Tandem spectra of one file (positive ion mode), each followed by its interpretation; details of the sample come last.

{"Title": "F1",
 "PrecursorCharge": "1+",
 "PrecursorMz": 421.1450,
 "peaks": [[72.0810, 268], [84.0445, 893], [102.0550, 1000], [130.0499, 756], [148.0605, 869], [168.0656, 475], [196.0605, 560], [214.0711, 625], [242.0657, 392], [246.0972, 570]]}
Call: C16H25N2O11+; most likely C16H24N2O11 as [M+H]+. No structure assigned. Estimated probability 1.00. RT = 34 s.
Peak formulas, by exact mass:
72.0810: C4H10N+
84.0445: C4H6NO+
102.0550: C4H8NO2+
130.0499: C5H8NO3+
148.0605: C5H10NO4+
168.0656: C8H10NO3+
196.0605: C9H10NO4+
214.0711: C9H12NO5+
242.0657: C10H12NO6+
246.0972: C10H16NO6+

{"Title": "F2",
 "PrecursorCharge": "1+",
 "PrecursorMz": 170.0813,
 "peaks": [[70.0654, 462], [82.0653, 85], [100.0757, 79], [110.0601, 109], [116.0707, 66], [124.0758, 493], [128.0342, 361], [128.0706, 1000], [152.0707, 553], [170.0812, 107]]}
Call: C8H12NO3+; most likely C8H11NO3 as [M+H]+. No structure assigned. Estimated probability 0.84. RT = 37 s.
Peak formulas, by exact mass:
70.0654: C4H8N+
82.0653: C5H8N+ (C3H4O3 lost)
100.0757: C5H10NO+ (C3H2O2 lost)
110.0601: C6H8NO+ (C2H4O2 lost)
116.0707: C5H10NO2+ (C3H2O lost)
124.0758: C7H10NO+ (CH2O2 lost)
128.0342: C5H6NO3+ (C3H6 lost)
128.0706: C6H10NO2+ (C2H2O lost)
152.0707: C8H10NO2+ (H2O lost)
170.0812: precursor

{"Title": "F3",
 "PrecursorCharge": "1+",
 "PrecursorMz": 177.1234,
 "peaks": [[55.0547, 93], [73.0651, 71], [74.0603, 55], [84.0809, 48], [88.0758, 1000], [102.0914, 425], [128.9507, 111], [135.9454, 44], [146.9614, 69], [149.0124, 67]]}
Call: C7H17N2O3+; most likely C7H16N2O3 as [M+H]+. No structure assigned. Class: Carboxylic acids and derivatives. Estimated probability 0.94. RT = 37 s.
Peak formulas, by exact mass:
55.0547: C4H7+
73.0651: C4H9O+
74.0603: C3H8NO+
84.0809: C5H10N+ (C2H7NO3 lost)
88.0758: C4H10NO+ (C3H7NO2 lost)
102.0914: C5H12NO+ (C2H5NO2 lost)

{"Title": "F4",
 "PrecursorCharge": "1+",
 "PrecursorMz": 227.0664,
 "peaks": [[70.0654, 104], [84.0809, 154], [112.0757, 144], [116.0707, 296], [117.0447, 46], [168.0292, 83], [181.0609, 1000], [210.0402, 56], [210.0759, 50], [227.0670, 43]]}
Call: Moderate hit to 3-nitro-l-tyrosine, NC(Cc1ccc(O)c([N+](=O)[O-])c1)C(=O)O; C9H10N2O5 as [M+H]+. The formula is firmer than the structure. RT = 38 s.
Peak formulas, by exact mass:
117.0447: C7H5N2+
168.0292: C7H6NO4+ (C2H5NO lost)
181.0609: C8H9N2O3+ (CH2O2 lost)
210.0402: C9H8NO5+ (NH3 lost)
227.0670: precursor

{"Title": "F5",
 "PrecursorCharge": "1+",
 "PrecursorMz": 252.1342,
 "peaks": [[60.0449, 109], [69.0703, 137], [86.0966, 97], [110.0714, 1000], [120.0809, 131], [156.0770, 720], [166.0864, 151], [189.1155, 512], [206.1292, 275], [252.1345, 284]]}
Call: C12H18N3O3+; most likely C12H17N3O3 as [M+H]+. No structure assigned. Estimated probability 0.91. RT = 39 s.
Peak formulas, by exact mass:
60.0449: C2H6NO+
69.0703: C5H9+
86.0966: C5H12N+
110.0714: C5H8N3+
120.0809: C8H10N+
156.0770: C6H10N3O2+ (C6H8O lost)
166.0864: C9H12NO2+ (C3H6N2O lost)
206.1292: C11H16N3O+ (CH2O2 lost)
252.1345: precursor
Structure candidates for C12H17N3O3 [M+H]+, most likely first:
CCCC=CC(=O)NC(Cc1cnc[nH]1)C(=O)O (in silico), p=17%
other, p=83%

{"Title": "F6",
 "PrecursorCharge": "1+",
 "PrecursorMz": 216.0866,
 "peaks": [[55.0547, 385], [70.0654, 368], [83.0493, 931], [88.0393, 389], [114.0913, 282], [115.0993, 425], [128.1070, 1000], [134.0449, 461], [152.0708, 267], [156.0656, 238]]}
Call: C9H14NO5+; most likely C9H13NO5 as [M+H]+. No structure assigned. Class: Carboxylic acids and derivatives. Estimated probability 0.96. RT = 42 s.
Peak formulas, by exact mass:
55.0547: C4H7+
70.0654: C4H8N+
83.0493: C5H7O+
88.0393: C3H6NO2+
114.0913: C6H12NO+
128.1070: C7H14NO+ (C2O4 lost)
134.0449: C4H8NO4+ (C5H6O lost)
152.0708: C8H10NO2+ (CH2O2 + H2O lost)
156.0656: C7H10NO3+ (C2H4O2 lost)

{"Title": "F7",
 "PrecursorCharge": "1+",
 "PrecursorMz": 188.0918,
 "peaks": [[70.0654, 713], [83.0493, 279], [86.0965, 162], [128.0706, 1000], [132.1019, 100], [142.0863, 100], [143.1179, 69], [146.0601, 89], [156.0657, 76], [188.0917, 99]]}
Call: C8H14NO4+; most likely C8H13NO4 as [M+H]+. No structure assigned. Class: Carboxylic acids and derivatives. Estimated probability 0.91. RT = 42 s.
Peak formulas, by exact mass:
70.0654: C4H8N+
83.0493: C5H7O+
86.0965: C5H12N+
128.0706: C6H10NO2+ (C2H4O2 lost)
132.1019: C6H14NO2+ (C2O2 lost)
142.0863: C7H12NO2+ (CH2O2 lost)
156.0657: C7H10NO3+ (CH4O lost)
188.0917: precursor
Structure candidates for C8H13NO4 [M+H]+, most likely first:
methyl 1-(2-hydroxyacetyl)pyrrolidine-2-carboxylate, COC(=O)C1CCCN1C(=O)CO, p=14%
other, p=86%

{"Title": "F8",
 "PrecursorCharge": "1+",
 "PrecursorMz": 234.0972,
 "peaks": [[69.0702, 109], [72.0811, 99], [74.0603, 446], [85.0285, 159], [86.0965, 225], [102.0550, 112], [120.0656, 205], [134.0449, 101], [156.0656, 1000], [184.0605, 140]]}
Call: C9H16NO6+; most likely C9H15NO6 as [M+H]+. No structure assigned. Estimated probability 1.00. RT = 43 s.
Peak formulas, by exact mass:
69.0702: C5H9+
72.0811: C4H10N+
74.0603: C3H8NO+
85.0285: C4H5O2+
86.0965: C5H12N+
102.0550: C4H8NO2+
120.0656: C4H10NO3+
134.0449: C4H8NO4+
156.0656: C7H10NO3+ (C2H6O3 lost)
184.0605: C8H10NO4+ (CH6O2 lost)

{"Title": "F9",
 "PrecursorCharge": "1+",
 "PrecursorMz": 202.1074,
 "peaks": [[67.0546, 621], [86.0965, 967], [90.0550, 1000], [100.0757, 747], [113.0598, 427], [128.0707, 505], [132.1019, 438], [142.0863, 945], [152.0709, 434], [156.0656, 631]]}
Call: Composition C9H16NO4+; not identified further. Estimated probability 1.00. RT = 44 s.
Peak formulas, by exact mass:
67.0546: C5H7+
86.0965: C5H12N+
90.0550: C3H8NO2+
100.0757: C5H10NO+
113.0598: C6H9O2+ (C3H7NO2 lost)
128.0707: C6H10NO2+ (C3H6O2 lost)
132.1019: C6H14NO2+ (C3H2O2 lost)
142.0863: C7H12NO2+ (C2H4O2 lost)
152.0709: C8H10NO2+ (CH6O2 lost)
156.0656: C7H10NO3+ (C2H6O lost)

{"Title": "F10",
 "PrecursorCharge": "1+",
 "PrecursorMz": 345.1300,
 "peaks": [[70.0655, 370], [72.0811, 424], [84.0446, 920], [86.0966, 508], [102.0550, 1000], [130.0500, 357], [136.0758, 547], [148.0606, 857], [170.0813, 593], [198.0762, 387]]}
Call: C14H21N2O8+; most likely C14H20N2O8 as [M+H]+. No structure assigned. Estimated probability 0.98. RT = 44 s.
Peak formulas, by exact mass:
70.0655: C4H8N+
72.0811: C4H10N+
84.0446: C4H6NO+
86.0966: C5H12N+
102.0550: C4H8NO2+
130.0500: C5H8NO3+
136.0758: C8H10NO+
148.0606: C5H10NO4+
170.0813: C8H12NO3+
198.0762: C9H12NO4+

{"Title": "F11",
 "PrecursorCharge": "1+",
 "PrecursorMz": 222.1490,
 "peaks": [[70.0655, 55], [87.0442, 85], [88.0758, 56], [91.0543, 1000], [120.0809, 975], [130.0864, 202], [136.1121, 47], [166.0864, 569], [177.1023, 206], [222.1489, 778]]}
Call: Composition C13H20NO2+; not identified further. Estimated probability 1.00. RT = 48 s.
Peak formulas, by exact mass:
70.0655: C4H8N+
87.0442: C4H7O2+
88.0758: C4H10NO+
91.0543: C7H7+
120.0809: C8H10N+
130.0864: C6H12NO2+ (C7H8 lost)
136.1121: C9H14N+ (C4H6O2 lost)
166.0864: C9H12NO2+ (C4H8 lost)
222.1489: precursor

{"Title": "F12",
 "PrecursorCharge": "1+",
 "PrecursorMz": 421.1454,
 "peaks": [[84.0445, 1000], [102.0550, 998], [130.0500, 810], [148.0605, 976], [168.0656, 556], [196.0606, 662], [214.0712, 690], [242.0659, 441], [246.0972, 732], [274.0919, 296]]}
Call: C16H25N2O11+; most likely C16H24N2O11 as [M+H]+. No structure assigned. Estimated probability 1.00. RT = 56 s.
Peak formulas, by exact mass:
84.0445: C4H6NO+
102.0550: C4H8NO2+
130.0500: C5H8NO3+
148.0605: C5H10NO4+
168.0656: C8H10NO3+
196.0606: C9H10NO4+
214.0712: C9H12NO5+
242.0659: C10H12NO6+
246.0972: C10H16NO6+
274.0919: C11H16NO7+

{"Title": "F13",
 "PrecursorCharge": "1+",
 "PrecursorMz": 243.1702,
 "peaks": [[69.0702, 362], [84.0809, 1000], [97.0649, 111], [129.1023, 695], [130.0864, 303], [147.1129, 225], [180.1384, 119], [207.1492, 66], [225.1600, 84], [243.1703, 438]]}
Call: C12H23N2O3+; most likely C12H22N2O3 as [M+H]+. No structure assigned. Estimated probability 0.97. RT = 56 s.
Peak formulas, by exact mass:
69.0702: C5H9+
84.0809: C5H10N+
97.0649: C6H9O+
129.1023: C6H13N2O+
130.0864: C6H12NO2+
147.1129: C6H15N2O2+ (C6H8O lost)
180.1384: C11H18NO+ (CH5NO2 lost)
207.1492: C12H19N2O+ (2 H2O lost)
225.1600: C12H21N2O2+ (H2O lost)
243.1703: precursor

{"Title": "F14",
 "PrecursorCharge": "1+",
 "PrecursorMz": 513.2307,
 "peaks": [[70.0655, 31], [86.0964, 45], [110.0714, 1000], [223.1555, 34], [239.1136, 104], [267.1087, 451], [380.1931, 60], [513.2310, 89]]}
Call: C21H33N6O9+; most likely C21H32N6O9 as [M+H]+. No structure assigned. Estimated probability 0.99. RT = 58 s.
Peak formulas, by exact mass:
86.0964: C5H12N+
110.0714: C5H8N3+
513.2310: precursor
Structure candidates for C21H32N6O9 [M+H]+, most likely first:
CCC(C)C(NC(=O)C(CCC(=O)O)NC(=O)C(N)Cc1cnc[nH]1)C(=O)NC(CC(=O)O)C(=O)O (in silico), p=11%
CC(C)CC(NC(=O)C(CCC(=O)O)NC(=O)C(N)Cc1cnc[nH]1)C(=O)NC(CC(=O)O)C(=O)O (in silico), p=4%
other, p=85%

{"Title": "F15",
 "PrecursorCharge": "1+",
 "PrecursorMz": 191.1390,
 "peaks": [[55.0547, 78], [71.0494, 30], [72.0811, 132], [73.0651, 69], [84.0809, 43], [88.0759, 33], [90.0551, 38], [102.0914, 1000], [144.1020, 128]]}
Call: Composition C8H19N2O3+; not identified further. Estimated probability 0.94. RT = 59 s.
Peak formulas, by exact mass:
55.0547: C4H7+
72.0811: C4H10N+
73.0651: C4H9O+
84.0809: C5H10N+
102.0914: C5H12NO+ (C3H7NO2 lost)
144.1020: C7H14NO2+ (CH5NO lost)

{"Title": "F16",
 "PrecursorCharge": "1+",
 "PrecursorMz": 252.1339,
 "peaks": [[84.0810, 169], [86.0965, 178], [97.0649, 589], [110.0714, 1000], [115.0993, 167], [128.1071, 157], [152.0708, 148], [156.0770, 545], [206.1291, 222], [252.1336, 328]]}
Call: C12H18N3O3+; most likely C12H17N3O3 as [M+H]+. No structure assigned. Estimated probability 0.98. RT = 61 s.
Peak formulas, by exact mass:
84.0810: C5H10N+
86.0965: C5H12N+
97.0649: C6H9O+
110.0714: C5H8N3+
128.1071: C7H14NO+
152.0708: C8H10NO2+
156.0770: C6H10N3O2+ (C6H8O lost)
206.1291: C11H16N3O+ (CH2O2 lost)
252.1336: precursor
Structure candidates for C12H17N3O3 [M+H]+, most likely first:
CC1(C)CC1C(=O)NC(Cc1cnc[nH]1)C(=O)O, p=6%
CCCC=CC(=O)NC(Cc1cnc[nH]1)C(=O)O (in silico), p=5%
other, p=89%

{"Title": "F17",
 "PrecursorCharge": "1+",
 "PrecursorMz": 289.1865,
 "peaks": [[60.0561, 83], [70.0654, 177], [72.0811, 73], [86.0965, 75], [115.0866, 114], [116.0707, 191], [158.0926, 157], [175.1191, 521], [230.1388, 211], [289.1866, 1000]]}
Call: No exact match. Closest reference: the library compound, CCC(=O)NC(CCCN=C(N)N)C(=O)O ([M+H]+ 231.1452), shifted by +58.0419 (+C3H6O). So [M+H]+ of C12H24N4O4. Treat the relationship as a lead only. RT = 62 s.
Peak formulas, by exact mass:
70.0654: C4H8N+
72.0811: C4H10N+
115.0866: C5H11N2O+
116.0707: C5H10NO2+
158.0926: C6H12N3O2+
175.1191: C6H15N4O2+
230.1388: C11H20NO4+ (CH5N3 lost)
289.1866: precursor

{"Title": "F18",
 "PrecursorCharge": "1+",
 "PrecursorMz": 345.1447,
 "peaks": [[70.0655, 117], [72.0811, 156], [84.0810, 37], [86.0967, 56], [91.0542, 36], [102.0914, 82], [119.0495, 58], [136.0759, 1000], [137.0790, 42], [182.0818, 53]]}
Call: Formula C18H20N2O5, ion [M+H]+. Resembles Tyr-Tyr (NC(Cc1ccc(O)cc1)C(=O)NC(Cc1ccc(O)cc1)C(=O)O) but not peak for peak; possibly an isomer. RT = 62 s.
Peak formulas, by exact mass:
84.0810: C5H10N+
86.0967: C5H12N+
91.0542: C7H7+
102.0914: C5H12NO+
119.0495: C8H7O+
136.0759: C8H10NO+
182.0818: C9H12NO3+

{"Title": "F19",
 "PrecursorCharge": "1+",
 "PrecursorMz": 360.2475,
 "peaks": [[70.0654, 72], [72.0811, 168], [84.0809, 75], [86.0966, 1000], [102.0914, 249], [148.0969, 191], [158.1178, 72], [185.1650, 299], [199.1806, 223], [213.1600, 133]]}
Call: C17H34N3O5+; most likely C17H33N3O5 as [M+H]+. No structure assigned. Estimated probability 1.00. RT = 64 s.
Peak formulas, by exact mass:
70.0654: C4H8N+
72.0811: C4H10N+
84.0809: C5H10N+
86.0966: C5H12N+
102.0914: C5H12NO+
148.0969: C6H14NO3+
158.1178: C8H16NO2+
185.1650: C10H21N2O+
199.1806: C11H23N2O+
213.1600: C11H21N2O2+

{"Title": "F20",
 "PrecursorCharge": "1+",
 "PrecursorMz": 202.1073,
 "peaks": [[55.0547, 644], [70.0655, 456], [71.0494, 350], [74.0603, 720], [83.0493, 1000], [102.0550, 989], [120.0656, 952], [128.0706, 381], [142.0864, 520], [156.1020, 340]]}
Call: Composition C9H16NO4+; not identified further. Class: Carboxylic acids and derivatives. Estimated probability 1.00. RT = 66 s.
Peak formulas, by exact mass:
55.0547: C4H7+
70.0655: C4H8N+
71.0494: C4H7O+
74.0603: C3H8NO+
83.0493: C5H7O+
102.0550: C4H8NO2+
120.0656: C4H10NO3+ (C5H6O lost)
128.0706: C6H10NO2+ (C3H6O2 lost)
142.0864: C7H12NO2+ (C2H4O2 lost)
156.1020: C8H14NO2+ (CH2O2 lost)

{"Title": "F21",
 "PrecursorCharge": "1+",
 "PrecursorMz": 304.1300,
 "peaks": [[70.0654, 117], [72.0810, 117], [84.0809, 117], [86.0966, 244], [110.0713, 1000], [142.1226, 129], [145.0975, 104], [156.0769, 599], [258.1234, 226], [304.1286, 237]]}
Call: C15H18N3O4+; most likely C15H17N3O4 as [M+H]+. No structure assigned. Estimated probability 0.94. RT = 67 s.
Peak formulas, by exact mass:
70.0654: C4H8N+
72.0810: C4H10N+
84.0809: C5H10N+
86.0966: C5H12N+
110.0713: C5H8N3+
145.0975: C6H13N2O2+
156.0769: C6H10N3O2+
258.1234: C14H16N3O2+ (CH2O2 lost)
304.1286: precursor
Structure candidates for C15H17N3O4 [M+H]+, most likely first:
COc1ccc(CC(=O)NC(Cc2cnc[nH]2)C(=O)O)cc1, p=9%
O=C(CCc1ccc(O)cc1)NC(Cc1cnc[nH]1)C(=O)O (in silico), p=4%
O=C(NC(Cc1cnc[nH]1)C(=O)O)C(O)Cc1ccccc1 (in silico), p=4%
other, p=83%

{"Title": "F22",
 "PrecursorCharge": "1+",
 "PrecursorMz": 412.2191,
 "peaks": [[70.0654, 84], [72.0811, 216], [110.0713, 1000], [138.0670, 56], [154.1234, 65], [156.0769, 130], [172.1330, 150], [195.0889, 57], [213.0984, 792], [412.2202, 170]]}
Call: C18H30N5O6+; most likely C18H29N5O6 as [M+H]+. No structure assigned. Estimated probability 0.99. RT = 68 s.
Peak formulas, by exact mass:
70.0654: C4H8N+
72.0811: C4H10N+
110.0713: C5H8N3+
138.0670: C6H8N3O+
154.1234: C9H16NO+
156.0769: C6H10N3O2+
172.1330: C9H18NO2+
213.0984: C8H13N4O3+
412.2202: precursor
Structure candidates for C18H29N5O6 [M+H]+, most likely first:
CCC(O)CC(=O)NC(C(=O)NC(Cc1cnc[nH]1)C(=O)NCC(=O)O)C(C)C (in silico), p=15%
other, p=85%

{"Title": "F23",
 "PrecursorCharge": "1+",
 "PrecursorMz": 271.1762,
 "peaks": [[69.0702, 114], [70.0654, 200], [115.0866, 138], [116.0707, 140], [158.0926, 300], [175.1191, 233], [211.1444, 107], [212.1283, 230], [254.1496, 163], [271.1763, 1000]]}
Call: Ion C12H23N4O3+; neutral C12H22N4O3, RDBE 4; structure open. RT = 70 s.
Peak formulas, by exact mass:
69.0702: C5H9+
70.0654: C4H8N+
115.0866: C5H11N2O+
116.0707: C5H10NO2+
158.0926: C6H12N3O2+
175.1191: C6H15N4O2+ (C6H8O lost)
211.1444: C11H19N2O2+ (CH4N2O lost)
212.1283: C11H18NO3+ (CH5N3 lost)
254.1496: C12H20N3O3+ (NH3 lost)
271.1763: precursor

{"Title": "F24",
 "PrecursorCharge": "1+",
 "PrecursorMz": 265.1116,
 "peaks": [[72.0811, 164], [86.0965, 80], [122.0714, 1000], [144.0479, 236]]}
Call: Composition C12H17N4OS+; not identified further. Class: Diazines. Estimated probability 1.00. RT = 71 s.
Peak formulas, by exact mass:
72.0811: C4H10N+
86.0965: C5H12N+
122.0714: C6H8N3+
144.0479: C6H10NOS+

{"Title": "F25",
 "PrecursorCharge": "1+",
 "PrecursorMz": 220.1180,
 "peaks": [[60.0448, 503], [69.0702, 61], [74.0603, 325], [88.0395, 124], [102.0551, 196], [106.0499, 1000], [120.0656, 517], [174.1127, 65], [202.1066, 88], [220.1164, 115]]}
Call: Level 3: related to the [M+H]+ ion of a known compound, CCCC(=O)NC(CO)C(=O)O, with +C2H4O (+44.0262 Da). Ion C9H18NO5+, neutral C9H17NO5. The link is tentative. RT = 77 s.
Peak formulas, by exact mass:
60.0448: C2H6NO+
74.0603: C3H8NO+
88.0395: C3H6NO2+
102.0551: C4H8NO2+
106.0499: C3H8NO3+
120.0656: C4H10NO3+
174.1127: C8H16NO3+ (CH2O2 lost)
202.1066: C9H16NO4+ (H2O lost)
220.1164: precursor

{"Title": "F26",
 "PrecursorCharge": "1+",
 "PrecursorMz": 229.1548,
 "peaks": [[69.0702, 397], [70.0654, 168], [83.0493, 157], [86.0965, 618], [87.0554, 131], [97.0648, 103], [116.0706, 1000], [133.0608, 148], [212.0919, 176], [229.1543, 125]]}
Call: C11H21N2O3+; most likely C11H20N2O3 as [M+H]+. No structure assigned. Estimated probability 0.96. RT = 77 s.
Peak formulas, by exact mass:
69.0702: C5H9+
70.0654: C4H8N+
83.0493: C5H7O+
86.0965: C5H12N+
87.0554: C3H7N2O+
97.0648: C6H9O+
116.0706: C5H10NO2+
133.0608: C4H9N2O3+ (C7H12 lost)
229.1543: precursor
Structure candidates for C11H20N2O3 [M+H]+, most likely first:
H-Ile-Pro-OH, CCC(C)C(N)C(=O)N1CCCC1C(=O)O, p=16%
Leucylproline, CC(C)CC(N)C(=O)N1CCCC1C(=O)O, p=4%
other, p=80%

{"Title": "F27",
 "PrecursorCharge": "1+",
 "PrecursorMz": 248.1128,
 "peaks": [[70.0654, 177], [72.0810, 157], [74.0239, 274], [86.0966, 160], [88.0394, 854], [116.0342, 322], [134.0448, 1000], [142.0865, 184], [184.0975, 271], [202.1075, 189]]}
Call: C10H18NO6+; most likely C10H17NO6 as [M+H]+. No structure assigned. Estimated probability 0.99. RT = 77 s.
Peak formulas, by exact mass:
70.0654: C4H8N+
72.0810: C4H10N+
74.0239: C2H4NO2+
86.0966: C5H12N+
88.0394: C3H6NO2+
116.0342: C4H6NO3+
134.0448: C4H8NO4+
142.0865: C7H12NO2+
184.0975: C9H14NO3+ (CH2O2 + H2O lost)
202.1075: C9H16NO4+ (CH2O2 lost)

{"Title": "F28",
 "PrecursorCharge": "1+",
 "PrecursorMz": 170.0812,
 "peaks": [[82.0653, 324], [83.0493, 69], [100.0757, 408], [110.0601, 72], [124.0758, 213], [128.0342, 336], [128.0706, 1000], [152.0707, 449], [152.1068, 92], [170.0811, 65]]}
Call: Composition C8H12NO3+; not identified further. Estimated probability 1.00. RT = 83 s.
Peak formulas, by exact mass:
82.0653: C5H8N+ (C3H4O3 lost)
83.0493: C5H7O+ (C3H5NO2 lost)
100.0757: C5H10NO+ (C3H2O2 lost)
110.0601: C6H8NO+ (C2H4O2 lost)
124.0758: C7H10NO+ (CH2O2 lost)
128.0342: C5H6NO3+ (C3H6 lost)
128.0706: C6H10NO2+ (C2H2O lost)
152.0707: C8H10NO2+ (H2O lost)
170.0811: precursor

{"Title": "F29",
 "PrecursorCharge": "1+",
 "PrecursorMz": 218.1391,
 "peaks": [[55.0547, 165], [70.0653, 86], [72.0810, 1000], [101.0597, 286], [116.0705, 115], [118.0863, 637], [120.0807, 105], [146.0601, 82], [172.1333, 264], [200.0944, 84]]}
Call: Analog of 3-hydroxypentanoyl leucine (CCC(O)CC(=O)NC(CC(C)C)C(=O)O); mass difference -14.0157, -CH2. Likely C10H19NO4, observed as [M+H]+. The formula is firmer than the structure. RT = 88 s.
Peak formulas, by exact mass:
55.0547: C4H7+
72.0810: C4H10N+
101.0597: C5H9O2+
116.0705: C5H10NO2+
118.0863: C5H12NO2+
172.1333: C9H18NO2+ (CH2O2 lost)

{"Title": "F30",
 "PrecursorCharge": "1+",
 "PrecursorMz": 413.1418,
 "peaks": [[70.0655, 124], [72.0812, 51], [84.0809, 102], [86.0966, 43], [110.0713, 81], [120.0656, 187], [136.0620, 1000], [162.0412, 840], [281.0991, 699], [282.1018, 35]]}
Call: Formula C15H20N6O8, ion [M+H]+. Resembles N6-Threonylcarbamoyladenosine (CC(O)C(NC(=O)Nc1ncnc2c1ncn2C1OC(CO)C(O)C1O)C(=O)O) but not peak for peak; possibly an isomer. RT = 92 s.
Peak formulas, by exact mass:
120.0656: C4H10NO3+
136.0620: C5H6N5+
162.0412: C6H4N5O+
281.0991: C10H13N6O4+

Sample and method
Source given for the study: environmental samples
Instrument: Q Exactive
Study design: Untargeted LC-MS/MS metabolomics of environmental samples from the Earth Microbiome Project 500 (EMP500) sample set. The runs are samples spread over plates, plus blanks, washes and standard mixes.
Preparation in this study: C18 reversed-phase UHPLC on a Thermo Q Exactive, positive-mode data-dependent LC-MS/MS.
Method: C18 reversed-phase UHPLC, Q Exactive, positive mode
Title: EMP 500 Metabolomics
